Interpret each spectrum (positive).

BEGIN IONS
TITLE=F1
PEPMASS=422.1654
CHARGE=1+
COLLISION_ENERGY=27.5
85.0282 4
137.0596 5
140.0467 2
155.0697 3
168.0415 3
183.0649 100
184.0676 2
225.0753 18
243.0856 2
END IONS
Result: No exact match. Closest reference: 3-[4-methoxy-2-[(2S,3R,4S,5S,6R)-3,4,5-trihydroxy-6-(hydroxymethyl)oxan-2-yl]oxyphenyl]propanoic acid, COc1ccc(CCC(=O)O)c(OC2OC(CO)C(O)C(O)C2O)c1 ([M+NH4]+ 376.1602), shifted by +46.0055 (+CH2O2). Likely C17H24O11, observed as [M+NH4]+. Treat the relationship as a lead only.
Peaks:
m/z 243.0856 C11H15O6+ (C6H13NO5 lost)
m/z 225.0753 C11H13O5+ (C6H15NO6 lost)
m/z 183.0649 C9H11O4+
m/z 155.0697 C8H11O3+
m/z 137.0596 C8H9O2+
m/z 85.0282 C4H5O2+

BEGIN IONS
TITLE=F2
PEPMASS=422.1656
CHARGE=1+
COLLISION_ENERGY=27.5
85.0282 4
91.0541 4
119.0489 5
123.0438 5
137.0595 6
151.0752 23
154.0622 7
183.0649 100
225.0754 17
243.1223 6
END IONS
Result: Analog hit: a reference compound | COc1c(CCC(=O)O)cccc1OC1OC(CO)C(O)C(O)C1O | [M+NH4]+ | delta +46.0055 | +CH2O2. So [M+NH4]+ of C17H24O11. The link is tentative.
Peaks:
m/z 225.0754 C11H13O5+ (C6H15NO6 lost)
m/z 183.0649 C9H11O4+
m/z 151.0752 C9H11O2+
m/z 137.0595 C8H9O2+
m/z 119.0489 C8H7O+
m/z 91.0541 C7H7+
m/z 85.0282 C4H5O2+

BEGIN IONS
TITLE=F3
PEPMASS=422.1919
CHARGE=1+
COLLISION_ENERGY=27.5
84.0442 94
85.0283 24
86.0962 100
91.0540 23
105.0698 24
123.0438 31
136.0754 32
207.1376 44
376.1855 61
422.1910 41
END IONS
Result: Best ion formula, uncertain: C20H28N3O7+.
Peaks:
m/z 422.1910 precursor
m/z 376.1855 C19H26N3O5+ (CH2O2 lost)
m/z 207.1376 C13H19O2+
m/z 136.0754 C8H10NO+
m/z 123.0438 C7H7O2+
m/z 105.0698 C8H9+
m/z 91.0540 C7H7+
m/z 86.0962 C5H12N+
m/z 85.0283 C4H5O2+
m/z 84.0442 C4H6NO+

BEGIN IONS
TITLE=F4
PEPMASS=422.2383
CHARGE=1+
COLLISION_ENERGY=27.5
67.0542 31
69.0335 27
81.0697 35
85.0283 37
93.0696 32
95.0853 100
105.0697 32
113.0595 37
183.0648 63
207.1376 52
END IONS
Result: Ion C19H36NO9+, likely [M+NH4]+ of C19H32O9; structure open.
Peaks:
m/z 207.1376 C13H19O2+
m/z 183.0648 C9H11O4+
m/z 113.0595 C6H9O2+
m/z 105.0697 C8H9+
m/z 95.0853 C7H11+
m/z 93.0696 C7H9+
m/z 85.0283 C4H5O2+
m/z 81.0697 C6H9+
m/z 69.0335 C4H5O+
m/z 67.0542 C5H7+

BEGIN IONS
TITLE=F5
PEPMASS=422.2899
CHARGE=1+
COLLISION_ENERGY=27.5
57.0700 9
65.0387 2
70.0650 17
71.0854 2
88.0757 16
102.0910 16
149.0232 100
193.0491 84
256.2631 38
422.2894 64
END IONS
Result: The ion is C24H40NO5+. Class: Benzene and substituted derivatives.
Peaks:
m/z 422.2894 precursor
m/z 256.2631 C16H34NO+ (C8H6O4 lost)
m/z 193.0491 C10H9O4+
m/z 149.0232 C8H5O3+
m/z 102.0910 C5H12NO+
m/z 88.0757 C4H10NO+
m/z 70.0650 C4H8N+
m/z 57.0700 C4H9+

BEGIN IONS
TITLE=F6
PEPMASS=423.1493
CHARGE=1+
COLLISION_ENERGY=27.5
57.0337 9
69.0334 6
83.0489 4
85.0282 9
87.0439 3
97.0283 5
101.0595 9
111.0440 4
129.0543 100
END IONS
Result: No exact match. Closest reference: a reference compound, Cc1occc(=O)c1OC1OC(COC2OCC(O)(CO)C2O)C(O)C(O)C1O ([M+H]+ 421.1341), shifted by +2.0157 (+H2). So [M+H]+ of C17H26O12. The scaffold is a hypothesis.
Peaks:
m/z 129.0543 C6H9O3+
m/z 111.0440 C6H7O2+
m/z 97.0283 C5H5O2+
m/z 87.0439 C4H7O2+
m/z 85.0282 C4H5O2+
m/z 83.0489 C5H7O+
m/z 69.0334 C4H5O+
m/z 57.0337 C3H5O+

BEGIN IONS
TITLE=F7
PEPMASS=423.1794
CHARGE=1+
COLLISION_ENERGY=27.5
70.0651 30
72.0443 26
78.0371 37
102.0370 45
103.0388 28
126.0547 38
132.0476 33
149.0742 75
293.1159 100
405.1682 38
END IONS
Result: Ion C17H31N2O8S+, likely [M+H]+ of C17H30N2O8S; structure open.
Peaks:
m/z 405.1682 C17H29N2O7S+ (H2O lost)
m/z 293.1159 C11H21N2O5S+ (C6H10O3 lost)
m/z 149.0742 C5H13N2OS+
m/z 132.0476 C5H10NOS+
m/z 126.0547 C6H8NO2+
m/z 103.0388 C4H7O3+
m/z 102.0370 C4H8NS+
m/z 78.0371 C2H8NS+
m/z 72.0443 C3H6NO+
m/z 70.0651 C4H8N+
Chance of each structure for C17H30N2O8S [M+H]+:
0.11 CC(C)(CO)C(O)C(=O)NCCC(=O)NCCSC(=O)CC(O)CCC(=O)O
0.05 CC(O)(CC(=O)O)CC(=O)SCCNC(=O)CCNC(=O)C(O)C(C)(C)CO (in silico)
0.84 other

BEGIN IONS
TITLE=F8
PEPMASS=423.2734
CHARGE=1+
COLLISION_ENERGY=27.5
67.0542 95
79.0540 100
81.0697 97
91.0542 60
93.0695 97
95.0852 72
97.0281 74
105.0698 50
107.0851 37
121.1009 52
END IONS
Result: The ion is C24H39O6+.
Peaks:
m/z 121.1009 C9H13+
m/z 107.0851 C8H11+
m/z 105.0698 C8H9+
m/z 97.0281 C5H5O2+
m/z 95.0852 C7H11+
m/z 93.0695 C7H9+
m/z 91.0542 C7H7+
m/z 81.0697 C6H9+
m/z 79.0540 C6H7+
m/z 67.0542 C5H7+

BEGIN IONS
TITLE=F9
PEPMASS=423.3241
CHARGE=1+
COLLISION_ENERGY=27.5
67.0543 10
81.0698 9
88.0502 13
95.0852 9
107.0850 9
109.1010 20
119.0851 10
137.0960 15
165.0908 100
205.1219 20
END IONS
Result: The ion is C29H43O2+. Class: Prenol lipids.
Peaks:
m/z 205.1219 C13H17O2+
m/z 165.0908 C10H13O2+
m/z 137.0960 C9H13O+
m/z 119.0851 C9H11+
m/z 109.1010 C8H13+
m/z 107.0850 C8H11+
m/z 95.0852 C7H11+
m/z 81.0698 C6H9+
m/z 67.0543 C5H7+
Chance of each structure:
0.30 Vatiquinone, CC(C)=CCCC(C)=CCCC(C)=CCCC(C)(O)CCC1=C(C)C(=O)C(C)=C(C)C1=O as [M+H-H2O]+
0.10 CC(C)=CCCC(C)=CC=CC(C)=CCCC1(C)CCc2c(C)c(O)c(C)c(C)c2O1 as [M+H]+
0.60 other

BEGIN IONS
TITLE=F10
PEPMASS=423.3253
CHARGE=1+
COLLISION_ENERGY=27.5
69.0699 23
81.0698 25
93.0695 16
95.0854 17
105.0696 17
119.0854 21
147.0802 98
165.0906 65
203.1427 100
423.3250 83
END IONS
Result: Ion C29H43O2+, likely [M+H]+ of C29H42O2; structure open.
Peaks:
m/z 423.3250 precursor
m/z 203.1427 C14H19O+
m/z 165.0906 C10H13O2+
m/z 147.0802 C10H11O+
m/z 119.0854 C9H11+
m/z 105.0696 C8H9+
m/z 95.0854 C7H11+
m/z 93.0695 C7H9+
m/z 81.0698 C6H9+
m/z 69.0699 C5H9+
Chance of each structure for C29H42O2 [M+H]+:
0.09 CC1(C)CCC2=C(C1)C1=CCC3C4(C)CCC(=O)C(C)(C)C4CCC3(C)C1(C)CC2=O (in silico)
0.03 CC(C)=CCCC(C)=CC=CC(C)=CCCC1(C)CCc2c(C)c(O)c(C)c(C)c2O1
0.88 other

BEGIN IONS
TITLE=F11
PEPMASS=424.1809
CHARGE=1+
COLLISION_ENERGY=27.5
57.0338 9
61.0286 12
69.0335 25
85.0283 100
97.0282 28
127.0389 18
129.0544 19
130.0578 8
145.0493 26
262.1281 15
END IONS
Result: Ion C17H30NO11+, likely [M+H]+ of C17H29NO11; structure open. Class: Organooxygen compounds.
Peaks:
m/z 262.1281 C11H20NO6+ (C6H10O5 lost)
m/z 145.0493 C6H9O4+
m/z 129.0544 C6H9O3+
m/z 127.0389 C6H7O3+
m/z 97.0282 C5H5O2+
m/z 85.0283 C4H5O2+
m/z 69.0335 C4H5O+
m/z 61.0286 C2H5O2+
m/z 57.0338 C3H5O+
Chance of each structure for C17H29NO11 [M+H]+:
0.33 Neolinustatin, CCC(C)(C#N)OC1OC(COC2OC(CO)C(O)C(O)C2O)C(O)C(O)C1O
0.03 CC(C)C(C#N)OC1OC(COC2OC(CO)C(O)C(O)C2O)C(O)C(O)C1O (in silico)
0.64 other

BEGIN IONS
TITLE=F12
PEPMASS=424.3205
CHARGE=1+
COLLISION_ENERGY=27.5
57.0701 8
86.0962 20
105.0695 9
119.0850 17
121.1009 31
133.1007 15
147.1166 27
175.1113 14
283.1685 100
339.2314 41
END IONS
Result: Ion C28H42NO2+, likely [M+H]+ of C28H41NO2; structure open.
Peaks:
m/z 339.2314 C23H31O2+ (C5H11N lost)
m/z 283.1685 C19H23O2+ (C9H19N lost)
m/z 175.1113 C12H15O+
m/z 147.1166 C11H15+
m/z 133.1007 C10H13+
m/z 121.1009 C9H13+
m/z 119.0850 C9H11+
m/z 105.0695 C8H9+
m/z 86.0962 C5H12N+
m/z 57.0701 C4H9+
Chance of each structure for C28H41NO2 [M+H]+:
0.15 Cc1cc(C(c2cc(C)cc(C(C)(C)C)c2O)N2CCCCC2)c(O)c(C(C)(C)C)c1 (in silico)
0.85 other

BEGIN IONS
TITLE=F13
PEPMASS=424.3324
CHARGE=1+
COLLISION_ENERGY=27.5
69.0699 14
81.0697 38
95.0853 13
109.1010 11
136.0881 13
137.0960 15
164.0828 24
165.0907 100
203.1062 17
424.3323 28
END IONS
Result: The ion is best explained as C29H44O2+.
Peaks:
m/z 424.3323 precursor
m/z 203.1062 C13H15O2+
m/z 165.0907 C10H13O2+
m/z 164.0828 C10H12O2+•
m/z 137.0960 C9H13O+
m/z 136.0881 C9H12O+•
m/z 109.1010 C8H13+
m/z 95.0853 C7H11+
m/z 81.0697 C6H9+
m/z 69.0699 C5H9+

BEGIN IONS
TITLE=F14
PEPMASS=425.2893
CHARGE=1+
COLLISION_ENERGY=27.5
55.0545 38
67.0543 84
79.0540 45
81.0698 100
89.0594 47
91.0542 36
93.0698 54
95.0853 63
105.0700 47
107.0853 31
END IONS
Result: The ion is C24H41O6+.
Peaks:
m/z 107.0853 C8H11+
m/z 105.0700 C8H9+
m/z 95.0853 C7H11+
m/z 93.0698 C7H9+
m/z 91.0542 C7H7+
m/z 81.0698 C6H9+
m/z 79.0540 C6H7+
m/z 67.0543 C5H7+
m/z 55.0545 C4H7+

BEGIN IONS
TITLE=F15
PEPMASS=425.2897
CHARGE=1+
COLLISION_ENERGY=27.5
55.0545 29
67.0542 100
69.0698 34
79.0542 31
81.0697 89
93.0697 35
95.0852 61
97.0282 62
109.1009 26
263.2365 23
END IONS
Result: The ion is C24H41O6+.
Peaks:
m/z 263.2365 C18H31O+ (C6H10O5 lost)
m/z 109.1009 C8H13+
m/z 97.0282 C5H5O2+
m/z 95.0852 C7H11+
m/z 93.0697 C7H9+
m/z 81.0697 C6H9+
m/z 79.0542 C6H7+
m/z 69.0698 C5H9+
m/z 67.0542 C5H7+
m/z 55.0545 C4H7+

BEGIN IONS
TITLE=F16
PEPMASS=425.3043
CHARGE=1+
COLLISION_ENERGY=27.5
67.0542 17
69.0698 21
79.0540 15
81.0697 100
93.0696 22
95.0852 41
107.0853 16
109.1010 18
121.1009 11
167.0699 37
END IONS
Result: The ion is C28H41O3+. Class: Prenol lipids.
Peaks:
m/z 167.0699 C9H11O3+
m/z 121.1009 C9H13+
m/z 109.1010 C8H13+
m/z 107.0853 C8H11+
m/z 95.0852 C7H11+
m/z 93.0696 C7H9+
m/z 81.0697 C6H9+
m/z 79.0540 C6H7+
m/z 69.0698 C5H9+
m/z 67.0542 C5H7+

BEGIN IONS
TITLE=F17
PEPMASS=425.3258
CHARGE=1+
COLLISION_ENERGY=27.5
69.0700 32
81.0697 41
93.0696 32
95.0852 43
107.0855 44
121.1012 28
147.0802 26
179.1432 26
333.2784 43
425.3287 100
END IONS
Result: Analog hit: Methyl Deoxycholate | COC(=O)CCC(C)C1CCC2C3CCC4CC(O)CCC4(C)C3CC(O)C12C | [M+H]+ | delta +18.0106 | +H2O. Ion formula C25H45O5+. The formula is firmer than the structure.
Peaks:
m/z 425.3287 precursor
m/z 179.1432 C12H19O+
m/z 121.1012 C9H13+
m/z 107.0855 C8H11+
m/z 95.0852 C7H11+
m/z 93.0696 C7H9+
m/z 81.0697 C6H9+
m/z 69.0700 C5H9+

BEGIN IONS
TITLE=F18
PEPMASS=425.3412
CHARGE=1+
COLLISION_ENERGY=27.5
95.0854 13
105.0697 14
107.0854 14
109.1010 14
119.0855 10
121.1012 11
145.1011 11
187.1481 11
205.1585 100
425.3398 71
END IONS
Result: Ion C29H45O2+, likely [M+H]+ of C29H44O2; structure open. Class: Prenol lipids.
Peaks:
m/z 425.3398 precursor
m/z 205.1585 C14H21O+
m/z 187.1481 C14H19+
m/z 145.1011 C11H13+
m/z 121.1012 C9H13+
m/z 119.0855 C9H11+
m/z 109.1010 C8H13+
m/z 107.0854 C8H11+
m/z 105.0697 C8H9+
m/z 95.0854 C7H11+
Chance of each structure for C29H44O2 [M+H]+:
0.11 CC1(C)CCC2=C(C1)C1CCC3C4(C)CCC(=O)C(C)(C)C4CCC3(C)C1(C)CC2=O (in silico)
0.05 CC1CCC2(C=O)CCC3(C)C(=CCC4C5(C)CCC(=O)C(C)(C)C5CCC43C)C2C1
0.84 other

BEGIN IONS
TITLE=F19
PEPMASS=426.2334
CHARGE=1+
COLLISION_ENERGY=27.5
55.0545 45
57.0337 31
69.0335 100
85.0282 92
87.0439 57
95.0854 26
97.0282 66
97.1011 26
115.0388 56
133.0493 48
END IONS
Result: Ion C18H36NO10+, likely [M+NH4]+ of C18H32O10; structure open. Class: Fatty Acyls.
Peaks:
m/z 133.0493 C5H9O4+
m/z 115.0388 C5H7O3+
m/z 97.1011 C7H13+
m/z 97.0282 C5H5O2+
m/z 95.0854 C7H11+
m/z 87.0439 C4H7O2+
m/z 85.0282 C4H5O2+
m/z 69.0335 C4H5O+
m/z 57.0337 C3H5O+
m/z 55.0545 C4H7+
Chance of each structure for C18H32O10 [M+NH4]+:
0.10 CCCC=CCCOC1OC(COC2OCC(O)C(O)C2O)C(O)C(O)C1O (in silico)
0.03 C=CC(CCCC)OC1OC(COC2OCC(O)C(O)C2O)C(O)C(O)C1O (in silico)
0.87 other

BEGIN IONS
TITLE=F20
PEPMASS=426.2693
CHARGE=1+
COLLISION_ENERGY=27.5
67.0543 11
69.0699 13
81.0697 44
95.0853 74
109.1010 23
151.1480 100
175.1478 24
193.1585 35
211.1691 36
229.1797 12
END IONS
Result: Ion C19H40NO9+, likely [M+NH4]+ of C19H36O9; structure open. Class: Fatty Acyls.
Peaks:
m/z 229.1797 C13H25O3+ (C6H15NO6 lost)
m/z 211.1691 C13H23O2+
m/z 193.1585 C13H21O+
m/z 175.1478 C13H19+
m/z 151.1480 C11H19+
m/z 109.1010 C8H13+
m/z 95.0853 C7H11+
m/z 81.0697 C6H9+
m/z 69.0699 C5H9+
m/z 67.0543 C5H7+

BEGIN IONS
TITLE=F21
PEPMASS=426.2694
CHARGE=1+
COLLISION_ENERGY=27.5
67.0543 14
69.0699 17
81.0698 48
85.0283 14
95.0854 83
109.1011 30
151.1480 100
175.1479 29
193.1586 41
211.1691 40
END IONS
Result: Ion C19H40NO9+, likely [M+NH4]+ of C19H36O9; structure open. Class: Fatty Acyls.
Peaks:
m/z 211.1691 C13H23O2+
m/z 193.1586 C13H21O+
m/z 175.1479 C13H19+
m/z 151.1480 C11H19+
m/z 109.1011 C8H13+
m/z 95.0854 C7H11+
m/z 85.0283 C4H5O2+
m/z 81.0698 C6H9+
m/z 69.0699 C5H9+
m/z 67.0543 C5H7+

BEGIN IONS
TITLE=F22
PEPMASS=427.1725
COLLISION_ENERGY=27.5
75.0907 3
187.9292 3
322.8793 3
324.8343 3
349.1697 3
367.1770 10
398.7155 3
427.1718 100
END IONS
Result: Unassigned.

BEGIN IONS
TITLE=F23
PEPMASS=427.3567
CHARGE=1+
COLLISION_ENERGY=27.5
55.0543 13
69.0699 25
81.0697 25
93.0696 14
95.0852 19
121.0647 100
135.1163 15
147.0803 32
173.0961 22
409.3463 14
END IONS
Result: Ion C29H47O2+, likely [M+H]+ of C29H46O2; structure open. Class: Steroids and steroid derivatives.
Peaks:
m/z 409.3463 C29H45O+ (H2O lost)
m/z 173.0961 C12H13O+
m/z 147.0803 C10H11O+
m/z 135.1163 C10H15+
m/z 121.0647 C8H9O+
m/z 95.0852 C7H11+
m/z 93.0696 C7H9+
m/z 81.0697 C6H9+
m/z 69.0699 C5H9+
m/z 55.0543 C4H7+

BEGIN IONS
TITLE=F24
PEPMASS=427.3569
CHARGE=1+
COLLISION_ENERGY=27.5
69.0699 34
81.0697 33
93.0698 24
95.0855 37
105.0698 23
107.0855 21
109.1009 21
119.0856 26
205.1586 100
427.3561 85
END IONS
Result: Ion C29H47O2+, likely [M+H]+ of C29H46O2; structure open.
Peaks:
m/z 427.3561 precursor
m/z 205.1586 C14H21O+
m/z 119.0856 C9H11+
m/z 109.1009 C8H13+
m/z 107.0855 C8H11+
m/z 105.0698 C8H9+
m/z 95.0855 C7H11+
m/z 93.0698 C7H9+
m/z 81.0697 C6H9+
m/z 69.0699 C5H9+

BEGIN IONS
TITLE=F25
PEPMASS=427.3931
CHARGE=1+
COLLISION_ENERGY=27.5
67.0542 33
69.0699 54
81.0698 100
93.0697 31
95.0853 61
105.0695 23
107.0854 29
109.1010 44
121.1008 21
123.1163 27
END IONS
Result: Ion C30H51O+, likely [M+H]+ of C30H50O; structure open. Class: Prenol lipids.
Peaks:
m/z 123.1163 C9H15+
m/z 121.1008 C9H13+
m/z 109.1010 C8H13+
m/z 107.0854 C8H11+
m/z 105.0695 C8H9+
m/z 95.0853 C7H11+
m/z 93.0697 C7H9+
m/z 81.0698 C6H9+
m/z 69.0699 C5H9+
m/z 67.0542 C5H7+
Chance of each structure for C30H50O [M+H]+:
0.48 Friedelin, CC1C(=O)CCC2C1(C)CCC1C2(C)CCC2(C)C3CC(C)(C)CCC3(C)CCC12C
0.08 Germanicol, CC1(C)C=C2C3CCC4C5(C)CCC(O)C(C)(C)C5CCC4(C)C3(C)CCC2(C)CC1
0.05 CC1C(=O)CCC2C1(C)CCC1(C)C3(C)CCC4(C)CCC(C)(C)CC4C3CCC21C
0.03 CC1CC(C)(C)CC2C1CCC1(C)C3CCC4(C)C(C)C(=O)CCC4C3(C)CCC21C
0.36 other

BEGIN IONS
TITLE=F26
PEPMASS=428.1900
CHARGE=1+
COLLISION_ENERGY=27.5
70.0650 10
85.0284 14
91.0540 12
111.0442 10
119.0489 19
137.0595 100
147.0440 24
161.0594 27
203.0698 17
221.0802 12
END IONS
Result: Ion C20H30NO9+, likely [M+NH4]+ of C20H26O9; structure open.
Peaks:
m/z 221.0802 C12H13O4+
m/z 203.0698 C12H11O3+
m/z 161.0594 C10H9O2+
m/z 147.0440 C9H7O2+
m/z 137.0595 C8H9O2+
m/z 119.0489 C8H7O+
m/z 111.0442 C6H7O2+
m/z 91.0540 C7H7+
m/z 85.0284 C4H5O2+
Chance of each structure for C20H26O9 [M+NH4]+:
0.44 COc1cc(C(O)C(CO)Oc2ccc(C(O)C(O)CO)cc2OC)ccc1O
0.56 other

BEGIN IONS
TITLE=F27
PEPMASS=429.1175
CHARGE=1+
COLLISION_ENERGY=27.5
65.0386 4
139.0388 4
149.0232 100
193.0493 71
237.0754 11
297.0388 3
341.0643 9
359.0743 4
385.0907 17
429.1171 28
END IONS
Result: The ion is C22H21O9+.
Peaks:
m/z 429.1171 precursor
m/z 385.0907 C20H17O8+ (C2H4O lost)
m/z 341.0643 C18H13O7+ (C4H8O2 lost)
m/z 237.0754 C12H13O5+ (C10H8O4 lost)
m/z 193.0493 C10H9O4+
m/z 149.0232 C8H5O3+
m/z 65.0386 C5H5+

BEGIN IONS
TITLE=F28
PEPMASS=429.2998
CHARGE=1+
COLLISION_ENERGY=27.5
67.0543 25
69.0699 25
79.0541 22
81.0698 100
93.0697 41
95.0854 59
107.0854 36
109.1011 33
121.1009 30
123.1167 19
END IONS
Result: The ion is C27H41O4+.
Peaks:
m/z 123.1167 C9H15+
m/z 121.1009 C9H13+
m/z 109.1011 C8H13+
m/z 107.0854 C8H11+
m/z 95.0854 C7H11+
m/z 93.0697 C7H9+
m/z 81.0698 C6H9+
m/z 79.0541 C6H7+
m/z 69.0699 C5H9+
m/z 67.0543 C5H7+

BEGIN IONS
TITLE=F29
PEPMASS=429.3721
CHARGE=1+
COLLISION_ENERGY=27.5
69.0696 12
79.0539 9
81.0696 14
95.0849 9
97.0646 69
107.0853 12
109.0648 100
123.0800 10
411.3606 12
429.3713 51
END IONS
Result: The ion is C29H49O2+. Class: Steroids and steroid derivatives.
Peaks:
m/z 429.3713 precursor
m/z 411.3606 C29H47O+ (H2O lost)
m/z 123.0800 C8H11O+
m/z 109.0648 C7H9O+
m/z 107.0853 C8H11+
m/z 97.0646 C6H9O+
m/z 95.0849 C7H11+
m/z 81.0696 C6H9+
m/z 79.0539 C6H7+
m/z 69.0696 C5H9+

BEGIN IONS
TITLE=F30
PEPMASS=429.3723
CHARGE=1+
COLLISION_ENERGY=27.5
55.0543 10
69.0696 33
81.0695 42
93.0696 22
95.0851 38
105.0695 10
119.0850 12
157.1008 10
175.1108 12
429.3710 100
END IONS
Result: The ion is C29H49O2+. Class: Steroids and steroid derivatives.
Peaks:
m/z 429.3710 precursor
m/z 175.1108 C12H15O+
m/z 157.1008 C12H13+
m/z 119.0850 C9H11+
m/z 105.0695 C8H9+
m/z 95.0851 C7H11+
m/z 93.0696 C7H9+
m/z 81.0695 C6H9+
m/z 69.0696 C5H9+
m/z 55.0543 C4H7+

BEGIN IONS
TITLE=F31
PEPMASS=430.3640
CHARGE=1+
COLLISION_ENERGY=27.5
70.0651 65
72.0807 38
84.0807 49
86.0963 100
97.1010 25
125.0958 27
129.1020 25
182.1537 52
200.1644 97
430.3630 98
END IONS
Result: Level 4: C23H47N3O4 | [M+H]+.
Peaks:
m/z 430.3630 precursor
m/z 200.1644 C11H22NO2+
m/z 182.1537 C11H20NO+
m/z 129.1020 C6H13N2O+
m/z 125.0958 C8H13O+
m/z 97.1010 C7H13+
m/z 86.0963 C5H12N+
m/z 84.0807 C5H10N+
m/z 72.0807 C4H10N+
m/z 70.0651 C4H8N+

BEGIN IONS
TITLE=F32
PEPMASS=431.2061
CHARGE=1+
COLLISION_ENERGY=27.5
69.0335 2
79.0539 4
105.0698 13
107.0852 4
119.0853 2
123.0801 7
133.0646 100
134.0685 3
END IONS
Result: Ion C24H31O7+, likely [M+H]+ of C24H30O7; structure open. Class: Benzene and substituted derivatives.
Peaks:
m/z 133.0646 C9H9O+
m/z 123.0801 C8H11O+
m/z 105.0698 C8H9+

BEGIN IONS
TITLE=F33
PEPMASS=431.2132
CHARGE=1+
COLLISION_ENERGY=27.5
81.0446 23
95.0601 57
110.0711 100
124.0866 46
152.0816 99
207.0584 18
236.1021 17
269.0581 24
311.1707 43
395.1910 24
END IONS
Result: Ion C18H31N4O8+, likely [M+H]+ of C18H30N4O8; structure open. Class: Carboxylic acids and derivatives.
Peaks:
m/z 395.1910 C18H27N4O6+ (2 H2O lost)
m/z 236.1021 C11H14N3O3+ (C7H17NO5 lost)
m/z 152.0816 C7H10N3O+
m/z 124.0866 C6H10N3+
m/z 110.0711 C5H8N3+
m/z 95.0601 C5H7N2+
m/z 81.0446 C4H5N2+
Chance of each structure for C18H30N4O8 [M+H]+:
0.10 CC(C)CC(NC(=O)C(Cc1c[nH]cn1)NCC1(O)OC(CO)C(O)C1O)C(=O)O (in silico)
0.06 CC(C)CC(NC(=O)C(Cc1cnc[nH]1)NC1OC(CO)C(O)C(O)C1O)C(=O)O
0.84 other

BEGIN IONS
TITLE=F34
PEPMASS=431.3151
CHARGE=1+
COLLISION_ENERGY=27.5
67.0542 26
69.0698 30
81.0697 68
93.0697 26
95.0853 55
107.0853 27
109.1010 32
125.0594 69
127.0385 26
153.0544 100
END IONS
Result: The ion is C27H43O4+.
Peaks:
m/z 153.0544 C8H9O3+
m/z 127.0385 C6H7O3+
m/z 125.0594 C7H9O2+
m/z 109.1010 C8H13+
m/z 107.0853 C8H11+
m/z 95.0853 C7H11+
m/z 93.0697 C7H9+
m/z 81.0697 C6H9+
m/z 69.0698 C5H9+
m/z 67.0542 C5H7+

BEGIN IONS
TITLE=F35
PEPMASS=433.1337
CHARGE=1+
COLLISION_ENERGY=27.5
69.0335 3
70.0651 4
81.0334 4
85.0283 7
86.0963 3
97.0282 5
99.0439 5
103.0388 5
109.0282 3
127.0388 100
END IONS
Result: Ion C18H25O12+, likely [M+H]+ of C18H24O12; structure open. Class: Saccharolipids.
Peaks:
m/z 127.0388 C6H7O3+
m/z 103.0388 C4H7O3+
m/z 99.0439 C5H7O2+
m/z 97.0282 C5H5O2+
m/z 85.0283 C4H5O2+
m/z 81.0334 C5H5O+
Chance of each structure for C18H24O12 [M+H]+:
0.30 Licoagroside B, Cc1occc(=O)c1OC1OC(COC(=O)CC(C)(O)CC(=O)O)C(O)C(O)C1O
0.70 other

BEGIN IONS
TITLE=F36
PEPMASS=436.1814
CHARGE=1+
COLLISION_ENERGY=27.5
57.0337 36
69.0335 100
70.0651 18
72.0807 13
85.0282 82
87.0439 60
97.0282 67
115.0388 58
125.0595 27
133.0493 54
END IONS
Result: The ion is C18H30NO11+. Class: Organooxygen compounds.
Peaks:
m/z 133.0493 C5H9O4+
m/z 125.0595 C7H9O2+
m/z 115.0388 C5H7O3+
m/z 97.0282 C5H5O2+
m/z 87.0439 C4H7O2+
m/z 85.0282 C4H5O2+
m/z 69.0335 C4H5O+
m/z 57.0337 C3H5O+

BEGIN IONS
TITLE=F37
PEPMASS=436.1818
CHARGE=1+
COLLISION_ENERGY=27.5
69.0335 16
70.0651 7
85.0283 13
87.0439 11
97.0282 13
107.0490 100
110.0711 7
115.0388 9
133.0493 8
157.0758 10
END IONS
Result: Ion C18H30NO11+, likely [M+NH4]+ of C18H26O11; structure open.
Peaks:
m/z 133.0493 C5H9O4+
m/z 115.0388 C5H7O3+
m/z 107.0490 C7H7O+
m/z 97.0282 C5H5O2+
m/z 87.0439 C4H7O2+
m/z 85.0283 C4H5O2+
m/z 69.0335 C4H5O+
Chance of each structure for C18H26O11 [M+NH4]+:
0.06 OCc1ccccc1OC1OC(COC2OCC(O)(CO)C2O)C(O)C(O)C1O
0.06 OCc1ccc(OC2OC(COC3OCC(O)(CO)C3O)C(O)C(O)C2O)cc1
0.06 OCC1(O)COC(OCC2OC(OCc3ccc(O)cc3)C(O)C(O)C2O)C1O
0.04 OCC1OC(OCc2ccc(O)cc2)C(O)C(O)C1(O)C1OCC(O)(CO)C1O
0.78 other

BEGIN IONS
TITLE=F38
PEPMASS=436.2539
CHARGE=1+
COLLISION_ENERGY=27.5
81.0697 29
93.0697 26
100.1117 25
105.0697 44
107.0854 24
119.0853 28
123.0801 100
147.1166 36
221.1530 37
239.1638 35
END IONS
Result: The ion is C20H38NO9+.
Peaks:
m/z 239.1638 C14H23O3+ (C6H15NO6 lost)
m/z 221.1530 C14H21O2+
m/z 147.1166 C11H15+
m/z 123.0801 C8H11O+
m/z 119.0853 C9H11+
m/z 107.0854 C8H11+
m/z 105.0697 C8H9+
m/z 93.0697 C7H9+
m/z 81.0697 C6H9+

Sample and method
Source given for the study: Manihot esculenta
MS platform: Q Exactive
Title: Reference metabolome of Manihot esculenta, several tissues, redundant spectra removed
